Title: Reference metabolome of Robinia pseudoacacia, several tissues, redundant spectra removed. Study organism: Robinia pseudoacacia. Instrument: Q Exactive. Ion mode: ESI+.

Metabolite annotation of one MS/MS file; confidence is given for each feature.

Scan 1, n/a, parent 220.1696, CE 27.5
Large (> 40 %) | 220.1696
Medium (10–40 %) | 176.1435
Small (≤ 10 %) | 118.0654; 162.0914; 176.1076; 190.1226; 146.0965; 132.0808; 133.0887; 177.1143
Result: Ion C14H22NO+, likely [M+H]+ of C14H21NO; structure open.
Chance of each structure for C14H21NO [M+H]+: 4-(4-butylphenyl)morpholine, CCCCc1ccc(N2CCOCC2)cc1, p=0.14; 4-[4-(2-methylpropyl)phenyl]morpholine, CC(C)Cc1ccc(N2CCOCC2)cc1, p=0.05; 4-[3-(2-methylpropyl)phenyl]morpholine, CC(C)Cc1cccc(N2CCOCC2)c1, p=0.04; other, p=0.77
Peak assignments: 220.1696 C14H22NO+ precursor; 190.1226 C12H16NO+; 176.1435 C12H18N+; 176.1076 C11H14NO+; 162.0914 C10H12NO+; 146.0965 C10H12N+; 132.0808 C9H10N+; 118.0654 C8H8N+

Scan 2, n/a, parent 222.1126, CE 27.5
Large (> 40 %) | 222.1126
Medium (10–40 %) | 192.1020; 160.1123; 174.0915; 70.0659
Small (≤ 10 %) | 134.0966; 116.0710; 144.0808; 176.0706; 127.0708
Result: Ion formula C12H16NO3+; adduct and structure open.
Peak assignments: 222.1126 C12H16NO3+ precursor; 192.1020 C11H14NO2+; 176.0706 C10H10NO2+; 174.0915 C11H12NO+; 160.1123 C11H14N+; 144.0808 C10H10N+; 134.0966 C9H12N+; 116.0710 C5H10NO2+; 70.0659 C4H8N+

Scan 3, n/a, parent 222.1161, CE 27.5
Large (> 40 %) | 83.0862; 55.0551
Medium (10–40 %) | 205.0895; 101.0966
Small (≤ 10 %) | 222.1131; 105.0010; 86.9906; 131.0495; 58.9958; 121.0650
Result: Ion formula C9H20NO3S+; adduct and structure open.
Peak assignments: 205.0895 C9H17O3S+; 105.0010 C3H5O2S+; 101.0966 C6H13O+; 86.9906 C3H3OS+; 83.0862 C6H11+; 55.0551 C4H7+

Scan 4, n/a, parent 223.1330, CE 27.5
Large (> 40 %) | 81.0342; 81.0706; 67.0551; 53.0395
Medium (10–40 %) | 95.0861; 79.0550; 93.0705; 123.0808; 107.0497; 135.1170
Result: Ion formula C13H19O3+; adduct and structure open.
Peak assignments: 135.1170 C10H15+; 123.0808 C8H11O+; 107.0497 C7H7O+; 95.0861 C7H11+; 93.0705 C7H9+; 81.0706 C6H9+; 81.0342 C5H5O+; 79.0550 C6H7+; 67.0551 C5H7+; 53.0395 C4H5+

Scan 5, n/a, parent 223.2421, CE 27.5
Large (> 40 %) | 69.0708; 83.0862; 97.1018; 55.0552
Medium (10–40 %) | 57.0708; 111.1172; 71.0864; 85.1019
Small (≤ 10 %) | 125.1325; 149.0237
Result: Ion formula C16H31+; adduct and structure open.
Peak assignments: 125.1325 C9H17+; 111.1172 C8H15+; 97.1018 C7H13+; 85.1019 C6H13+; 83.0862 C6H11+; 71.0864 C5H11+; 69.0708 C5H9+; 57.0708 C4H9+; 55.0552 C4H7+

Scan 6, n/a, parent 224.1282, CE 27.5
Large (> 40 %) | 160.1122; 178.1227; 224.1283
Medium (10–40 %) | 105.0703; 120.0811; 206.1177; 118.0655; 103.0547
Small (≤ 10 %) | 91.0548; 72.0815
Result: Ion formula C12H18NO3+; adduct and structure open. Likely class: Carboxylic acids and derivatives.
Peak assignments: 224.1283 C12H18NO3+ precursor; 206.1177 C12H16NO2+; 178.1227 C11H16NO+; 160.1122 C11H14N+; 120.0811 C8H10N+; 118.0655 C8H8N+; 105.0703 C8H9+; 103.0547 C8H7+; 91.0548 C7H7+; 72.0815 C4H10N+

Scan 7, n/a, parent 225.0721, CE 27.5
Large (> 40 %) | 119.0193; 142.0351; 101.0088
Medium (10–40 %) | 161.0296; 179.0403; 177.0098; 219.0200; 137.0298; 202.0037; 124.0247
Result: No annotation.

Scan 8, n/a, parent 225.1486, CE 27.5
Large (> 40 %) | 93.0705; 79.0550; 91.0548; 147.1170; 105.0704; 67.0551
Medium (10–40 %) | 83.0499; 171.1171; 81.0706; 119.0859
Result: Ion formula C13H21O3+; adduct and structure open.
Peak assignments: 171.1171 C13H15+; 147.1170 C11H15+; 119.0859 C9H11+; 105.0704 C8H9+; 93.0705 C7H9+; 91.0548 C7H7+; 83.0499 C5H7O+; 81.0706 C6H9+; 79.0550 C6H7+; 67.0551 C5H7+

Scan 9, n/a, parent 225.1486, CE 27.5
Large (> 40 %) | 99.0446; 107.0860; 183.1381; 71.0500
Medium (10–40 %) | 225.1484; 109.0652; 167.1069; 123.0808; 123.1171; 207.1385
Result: Ion formula C13H21O3+; adduct and structure open.
Peak assignments: 225.1484 C13H21O3+ precursor; 207.1385 C13H19O2+; 183.1381 C11H19O2+; 167.1069 C10H15O2+; 123.1171 C9H15+; 123.0808 C8H11O+; 109.0652 C7H9O+; 107.0860 C8H11+; 99.0446 C5H7O2+; 71.0500 C4H7O+

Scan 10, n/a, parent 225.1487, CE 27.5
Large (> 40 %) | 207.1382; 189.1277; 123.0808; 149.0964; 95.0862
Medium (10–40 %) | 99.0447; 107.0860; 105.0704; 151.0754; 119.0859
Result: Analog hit: 7-methylidene-10-oxo-4-propan-2-ylundec-5-enoic acid | C=C(C=CC(CCC(=O)O)C(C)C)CCC(C)=O | [M+H]+ | delta -28.0313 | -C2H4. Formula C13H20O3, [M+H]+. The scaffold is a hypothesis.
Peak assignments: 207.1382 C13H19O2+; 189.1277 C13H17O+; 151.0754 C9H11O2+; 149.0964 C10H13O+; 123.0808 C8H11O+; 119.0859 C9H11+; 107.0860 C8H11+; 105.0704 C8H9+; 99.0447 C5H7O2+; 95.0862 C7H11+

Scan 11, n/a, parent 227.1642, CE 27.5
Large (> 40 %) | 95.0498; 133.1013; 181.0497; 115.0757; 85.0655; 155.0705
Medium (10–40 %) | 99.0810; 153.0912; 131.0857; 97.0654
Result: Ion C13H23O3+, likely [M+H]+ of C13H22O3; structure open.
Peak assignments: 155.0705 C8H11O3+; 153.0912 C9H13O2+; 133.1013 C10H13+; 131.0857 C10H11+; 115.0757 C6H11O2+; 99.0810 C6H11O+; 97.0654 C6H9O+; 95.0498 C6H7O+; 85.0655 C5H9O+

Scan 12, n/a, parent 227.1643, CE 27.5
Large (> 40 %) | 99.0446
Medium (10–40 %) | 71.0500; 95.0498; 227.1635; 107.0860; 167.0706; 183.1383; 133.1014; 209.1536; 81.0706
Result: Ion C13H23O3+, likely [M+H]+ of C13H22O3; structure open.
Peak assignments: 227.1635 C13H23O3+ precursor; 209.1536 C13H21O2+; 183.1383 C11H19O2+; 133.1014 C10H13+; 107.0860 C8H11+; 99.0446 C5H7O2+; 95.0498 C6H7O+; 81.0706 C6H9+; 71.0500 C4H7O+

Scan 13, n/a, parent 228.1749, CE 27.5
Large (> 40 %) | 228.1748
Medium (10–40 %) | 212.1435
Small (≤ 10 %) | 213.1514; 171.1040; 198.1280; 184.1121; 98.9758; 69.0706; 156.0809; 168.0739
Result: Ion C16H22N+, likely [M+H]+ of C16H21N; structure open. Likely class: Quinolines and derivatives.
Peak assignments: 228.1748 C16H22N+ precursor; 213.1514 C15H19N+•; 212.1435 C15H18N+; 198.1280 C14H16N+; 184.1121 C13H14N+

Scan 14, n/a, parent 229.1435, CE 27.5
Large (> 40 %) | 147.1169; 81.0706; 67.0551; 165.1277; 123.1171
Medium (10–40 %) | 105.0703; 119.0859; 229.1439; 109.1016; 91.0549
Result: [M+H]+ of FA 12:2;O2, C12H20O4; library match, given at the level the spectrum supports.
Peak assignments: 229.1439 C12H21O4+ precursor; 165.1277 C11H17O+; 147.1169 C11H15+; 123.1171 C9H15+; 119.0859 C9H11+; 109.1016 C8H13+; 105.0703 C8H9+; 91.0549 C7H7+; 81.0706 C6H9+; 67.0551 C5H7+

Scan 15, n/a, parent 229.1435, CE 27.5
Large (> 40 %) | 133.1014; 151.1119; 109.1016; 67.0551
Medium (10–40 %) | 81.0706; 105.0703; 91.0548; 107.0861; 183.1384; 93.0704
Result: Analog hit: 10-Methoxy-10-oxodecanoic acid | COC(=O)CCCCCCCCC(=O)O | [M+H]+ | delta +12.0000 | +C. That gives C12H20O4 ([M+H]+). The scaffold is a hypothesis.
Peak assignments: 183.1384 C11H19O2+; 151.1119 C10H15O+; 133.1014 C10H13+; 109.1016 C8H13+; 107.0861 C8H11+; 105.0703 C8H9+; 93.0704 C7H9+; 91.0548 C7H7+; 81.0706 C6H9+; 67.0551 C5H7+

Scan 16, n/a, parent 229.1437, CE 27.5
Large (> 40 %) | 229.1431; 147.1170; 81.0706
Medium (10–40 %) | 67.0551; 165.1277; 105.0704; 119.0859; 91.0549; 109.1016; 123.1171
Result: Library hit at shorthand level: FA 12:2;O2 | C12H20O4 | [M+H]+. Only the carbons, unsaturation and extra oxygens of the chain are known. (fatty acid).
Peak assignments: 229.1431 C12H21O4+ precursor; 165.1277 C11H17O+; 147.1170 C11H15+; 123.1171 C9H15+; 119.0859 C9H11+; 109.1016 C8H13+; 105.0704 C8H9+; 91.0549 C7H7+; 81.0706 C6H9+; 67.0551 C5H7+

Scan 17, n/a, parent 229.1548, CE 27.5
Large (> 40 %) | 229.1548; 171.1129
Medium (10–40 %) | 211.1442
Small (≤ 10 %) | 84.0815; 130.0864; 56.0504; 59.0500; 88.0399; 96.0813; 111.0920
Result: Ion C11H21N2O3+, likely [M+H]+ of C11H20N2O3; structure open.
Peak assignments: 229.1548 C11H21N2O3+ precursor; 211.1442 C11H19N2O2+; 171.1129 C8H15N2O2+; 130.0864 C6H12NO2+; 84.0815 C5H10N+; 59.0500 C3H7O+; 56.0504 C3H6N+

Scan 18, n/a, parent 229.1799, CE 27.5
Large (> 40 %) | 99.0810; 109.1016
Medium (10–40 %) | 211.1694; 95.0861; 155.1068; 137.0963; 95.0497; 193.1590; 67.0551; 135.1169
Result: Ion C13H25O3+, likely [M+H]+ of C13H24O3; structure open.
Peak assignments: 211.1694 C13H23O2+; 193.1590 C13H21O+; 155.1068 C9H15O2+; 135.1169 C10H15+; 109.1016 C8H13+; 99.0810 C6H11O+; 95.0861 C7H11+; 95.0497 C6H7O+; 67.0551 C5H7+

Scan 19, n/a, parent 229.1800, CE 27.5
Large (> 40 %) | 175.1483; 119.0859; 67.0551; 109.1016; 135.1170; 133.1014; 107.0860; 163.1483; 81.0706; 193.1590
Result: Ion C13H25O3+, likely [M+H]+ of C13H24O3; structure open.
Peak assignments: 193.1590 C13H21O+; 175.1483 C13H19+; 163.1483 C12H19+; 135.1170 C10H15+; 133.1014 C10H13+; 119.0859 C9H11+; 109.1016 C8H13+; 107.0860 C8H11+; 81.0706 C6H9+; 67.0551 C5H7+

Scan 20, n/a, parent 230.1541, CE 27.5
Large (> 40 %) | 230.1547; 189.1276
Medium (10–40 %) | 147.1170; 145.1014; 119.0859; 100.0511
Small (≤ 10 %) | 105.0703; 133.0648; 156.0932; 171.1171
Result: Ion formula C15H20NO+; adduct and structure open.
Peak assignments: 230.1547 C15H20NO+ precursor; 189.1276 C13H17O+; 171.1171 C13H15+; 147.1170 C11H15+; 145.1014 C11H13+; 133.0648 C9H9O+; 119.0859 C9H11+; 105.0703 C8H9+

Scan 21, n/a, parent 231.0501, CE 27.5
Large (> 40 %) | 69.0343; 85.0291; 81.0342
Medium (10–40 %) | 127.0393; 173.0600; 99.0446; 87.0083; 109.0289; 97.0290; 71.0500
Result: Ion formula C9H11O7+; adduct and structure open.
Chance of each structure: O=C(O)CC(=O)OCC1OC(O)C(O)C(O)C1O as [M+H-2H2O]+, p=0.44; O=C1CC(=O)OC2C(O)C(O)OC(CO1)C2O as [M+H-H2O]+, p=0.05; other, p=0.51
Peak assignments: 127.0393 C6H7O3+; 109.0289 C6H5O2+; 99.0446 C5H7O2+; 97.0290 C5H5O2+; 87.0083 C3H3O3+; 85.0291 C4H5O2+; 81.0342 C5H5O+; 71.0500 C4H7O+; 69.0343 C4H5O+

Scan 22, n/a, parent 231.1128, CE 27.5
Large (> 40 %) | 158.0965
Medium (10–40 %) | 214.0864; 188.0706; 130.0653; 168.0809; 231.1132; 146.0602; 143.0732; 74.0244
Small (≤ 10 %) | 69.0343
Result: Neutral formula C13H14N2O2 ([M+H]+); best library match Tetrahydroharman-3-carboxylic acid, SMILES CC1NC(C(=O)O)Cc2c1[nH]c1ccccc21. Class: Alkaloids and derivatives > Harmala alkaloids.
Peak assignments: 231.1132 C13H15N2O2+ precursor; 214.0864 C13H12NO2+; 188.0706 C11H10NO2+; 168.0809 C12H10N+; 158.0965 C11H12N+; 146.0602 C9H8NO+; 143.0732 C10H9N+•; 130.0653 C9H8N+ indolylmethyl (quinolinium); 74.0244 C2H4NO2+

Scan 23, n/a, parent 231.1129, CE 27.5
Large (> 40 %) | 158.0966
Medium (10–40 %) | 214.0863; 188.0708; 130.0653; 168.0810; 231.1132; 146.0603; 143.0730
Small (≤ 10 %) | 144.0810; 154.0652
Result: [M+H]+ of Tetrahydroharman-3-carboxylic acid (C13H14N2O2); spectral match. CC1NC(C(=O)O)Cc2c1[nH]c1ccccc21 A positional isomer or stereoisomer could give the same spectrum. Belongs to Alkaloids and derivatives > Harmala alkaloids.
Peak assignments: 231.1132 C13H15N2O2+ precursor; 214.0863 C13H12NO2+; 188.0708 C11H10NO2+; 168.0810 C12H10N+; 158.0966 C11H12N+; 154.0652 C11H8N+; 146.0603 C9H8NO+; 144.0810 C10H10N+; 143.0730 C10H9N+•; 130.0653 C9H8N+ indolylmethyl (quinolinium)

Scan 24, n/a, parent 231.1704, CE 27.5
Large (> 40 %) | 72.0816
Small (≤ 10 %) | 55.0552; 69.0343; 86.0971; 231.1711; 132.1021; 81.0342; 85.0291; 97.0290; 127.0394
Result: Ion C11H23N2O3+, likely [M+H]+ of C11H22N2O3; structure open. Likely class: Carboxylic acids and derivatives.
Chance of each structure for C11H22N2O3 [M+H]+: Valylleucine, CC(C)CC(NC(=O)C(N)C(C)C)C(=O)O, p=0.08; ValylIsoleucine, CCC(C)C(NC(=O)C(N)C(C)C)C(=O)O, p=0.05; other, p=0.87
Peak assignments: 231.1711 C11H23N2O3+ precursor; 132.1021 C6H14NO2+; 86.0971 C5H12N+; 72.0816 C4H10N+; 69.0343 C4H5O+; 55.0552 C4H7+

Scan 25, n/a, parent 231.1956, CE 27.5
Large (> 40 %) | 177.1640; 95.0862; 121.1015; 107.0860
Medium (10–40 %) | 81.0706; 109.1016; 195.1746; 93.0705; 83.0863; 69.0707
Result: Ion C13H27O3+, likely [M+H]+ of C13H26O3; structure open.
Peak assignments: 195.1746 C13H23O+; 177.1640 C13H21+; 121.1015 C9H13+; 109.1016 C8H13+; 107.0860 C8H11+; 95.0862 C7H11+; 93.0705 C7H9+; 83.0863 C6H11+; 81.0706 C6H9+; 69.0707 C5H9+

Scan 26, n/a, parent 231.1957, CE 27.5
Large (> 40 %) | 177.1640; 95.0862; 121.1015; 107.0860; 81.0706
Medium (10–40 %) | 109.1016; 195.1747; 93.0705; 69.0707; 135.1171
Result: Ion C13H27O3+, likely [M+H]+ of C13H26O3; structure open.
Peak assignments: 195.1747 C13H23O+; 177.1640 C13H21+; 135.1171 C10H15+; 121.1015 C9H13+; 109.1016 C8H13+; 107.0860 C8H11+; 95.0862 C7H11+; 93.0705 C7H9+; 81.0706 C6H9+; 69.0707 C5H9+

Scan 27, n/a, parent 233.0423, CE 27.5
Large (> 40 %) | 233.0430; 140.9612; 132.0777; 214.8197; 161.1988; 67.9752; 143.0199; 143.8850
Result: Unknown.

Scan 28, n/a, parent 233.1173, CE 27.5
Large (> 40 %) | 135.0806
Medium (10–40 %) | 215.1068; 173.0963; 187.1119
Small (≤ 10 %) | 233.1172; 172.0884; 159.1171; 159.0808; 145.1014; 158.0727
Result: Ion formula C14H17O3+; adduct and structure open.
Peak assignments: 233.1172 C14H17O3+ precursor; 215.1068 C14H15O2+; 187.1119 C13H15O+; 173.0963 C12H13O+; 159.1171 C12H15+; 135.0806 C9H11O+

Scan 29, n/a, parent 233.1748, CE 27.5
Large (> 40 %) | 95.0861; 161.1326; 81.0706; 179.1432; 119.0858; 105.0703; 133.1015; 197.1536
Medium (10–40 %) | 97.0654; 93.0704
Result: Ion C12H25O4+, likely [M+H]+ of C12H24O4; structure open.
Chance of each structure for C12H24O4 [M+H]+: 11,12-dihydroxydodecanoic acid, O=C(O)CCCCCCCCCC(O)CO, p=0.04; O=C(O)CCCCC(O)CCCCCCO (in silico), p=0.03; O=C(O)CCCCCC(O)CCCCCO (in silico), p=0.03; other, p=0.90
Peak assignments: 197.1536 C12H21O2+; 179.1432 C12H19O+; 161.1326 C12H17+; 133.1015 C10H13+; 119.0858 C9H11+; 105.0703 C8H9+; 97.0654 C6H9O+; 95.0861 C7H11+; 93.0704 C7H9+; 81.0706 C6H9+

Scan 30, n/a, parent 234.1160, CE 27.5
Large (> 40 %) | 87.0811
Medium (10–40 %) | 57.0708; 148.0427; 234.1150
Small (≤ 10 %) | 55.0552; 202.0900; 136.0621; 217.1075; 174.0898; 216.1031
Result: Ion C10H20NO3S+, likely [M+H]+ of C10H19NO3S; structure open. Likely class: Carboxylic acids and derivatives.
Peak assignments: 234.1150 C10H20NO3S+ precursor; 202.0900 C9H16NO2S+; 148.0427 C5H10NO2S+; 87.0811 C5H11O+; 57.0708 C4H9+; 55.0552 C4H7+

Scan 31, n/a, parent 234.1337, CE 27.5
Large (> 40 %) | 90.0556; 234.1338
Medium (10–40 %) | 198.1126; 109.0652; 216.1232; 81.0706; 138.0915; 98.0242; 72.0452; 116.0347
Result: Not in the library, but it fragments like pantothenic acid (CC(C)(CO)C(O)C(=O)NCCC(=O)O) offset by +14.0157 = +CH2. So [M+H]+ of C10H19NO5. Probably one more CH2 (methylated form or homolog); the site is not known. The formula is firmer than the structure.
Peak assignments: 234.1338 C10H20NO5+ precursor; 216.1232 C10H18NO4+; 198.1126 C10H16NO3+; 138.0915 C8H12NO+; 116.0347 C4H6NO3+; 109.0652 C7H9O+; 98.0242 C4H4NO2+; 90.0556 C3H8NO2+; 81.0706 C6H9+; 72.0452 C3H6NO+

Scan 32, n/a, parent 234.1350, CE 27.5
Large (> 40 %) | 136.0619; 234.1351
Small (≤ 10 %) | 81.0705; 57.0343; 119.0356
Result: Ion formula C11H16N5O+; adduct and structure open. Likely class: Imidazopyrimidines.
Peak assignments: 234.1351 C11H16N5O+ precursor; 136.0619 C5H6N5+; 81.0705 C6H9+

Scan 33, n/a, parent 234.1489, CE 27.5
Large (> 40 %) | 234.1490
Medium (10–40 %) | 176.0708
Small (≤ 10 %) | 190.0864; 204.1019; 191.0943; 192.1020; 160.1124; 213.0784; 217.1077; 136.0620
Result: Ion formula C14H20NO2+; adduct and structure open.
Peak assignments: 234.1490 C14H20NO2+ precursor; 204.1019 C12H14NO2+; 192.1020 C11H14NO2+; 191.0943 C11H13NO2+•; 190.0864 C11H12NO2+; 176.0708 C10H10NO2+

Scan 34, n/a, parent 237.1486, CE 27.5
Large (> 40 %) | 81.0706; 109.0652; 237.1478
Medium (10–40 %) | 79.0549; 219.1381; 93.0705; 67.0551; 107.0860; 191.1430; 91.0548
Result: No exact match. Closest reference: FA 18:2;O3 ([M+H-2H2O]+ 293.2111), shifted by -56.0626 (-C4H8). Ion formula C14H21O3+. Treat the relationship as a lead only.
Peak assignments: 237.1478 C14H21O3+ precursor; 219.1381 C14H19O2+; 191.1430 C13H19O+; 109.0652 C7H9O+; 107.0860 C8H11+; 93.0705 C7H9+; 91.0548 C7H7+; 81.0706 C6H9+; 79.0549 C6H7+; 67.0551 C5H7+

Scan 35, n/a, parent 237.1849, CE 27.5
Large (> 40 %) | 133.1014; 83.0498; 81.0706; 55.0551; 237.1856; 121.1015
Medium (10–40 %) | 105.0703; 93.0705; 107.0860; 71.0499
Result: Ion formula C15H25O2+; adduct and structure open.
Peak assignments: 237.1856 C15H25O2+ precursor; 133.1014 C10H13+; 121.1015 C9H13+; 107.0860 C8H11+; 105.0703 C8H9+; 93.0705 C7H9+; 83.0498 C5H7O+; 81.0706 C6H9+; 71.0499 C4H7O+; 55.0551 C4H7+

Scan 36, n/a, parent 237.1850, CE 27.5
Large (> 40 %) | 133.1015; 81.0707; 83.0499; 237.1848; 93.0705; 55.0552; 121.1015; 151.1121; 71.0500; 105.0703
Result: Ion formula C15H25O2+; adduct and structure open.
Peak assignments: 237.1848 C15H25O2+ precursor; 151.1121 C10H15O+; 133.1015 C10H13+; 121.1015 C9H13+; 105.0703 C8H9+; 93.0705 C7H9+; 83.0499 C5H7O+; 81.0707 C6H9+; 71.0500 C4H7O+; 55.0552 C4H7+

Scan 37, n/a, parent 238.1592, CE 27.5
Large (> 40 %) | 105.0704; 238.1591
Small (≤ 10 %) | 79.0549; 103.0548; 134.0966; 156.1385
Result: Ion formula C17H20N+; adduct and structure open.
Peak assignments: 238.1591 C17H20N+ precursor; 105.0704 C8H9+; 79.0549 C6H7+

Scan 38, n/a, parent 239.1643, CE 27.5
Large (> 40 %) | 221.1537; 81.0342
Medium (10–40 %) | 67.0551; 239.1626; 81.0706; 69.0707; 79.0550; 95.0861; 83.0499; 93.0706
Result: Ion formula C14H23O3+; adduct and structure open.
Peak assignments: 239.1626 C14H23O3+ precursor; 221.1537 C14H21O2+; 95.0861 C7H11+; 93.0706 C7H9+; 83.0499 C5H7O+; 81.0706 C6H9+; 81.0342 C5H5O+; 79.0550 C6H7+; 69.0707 C5H9+; 67.0551 C5H7+
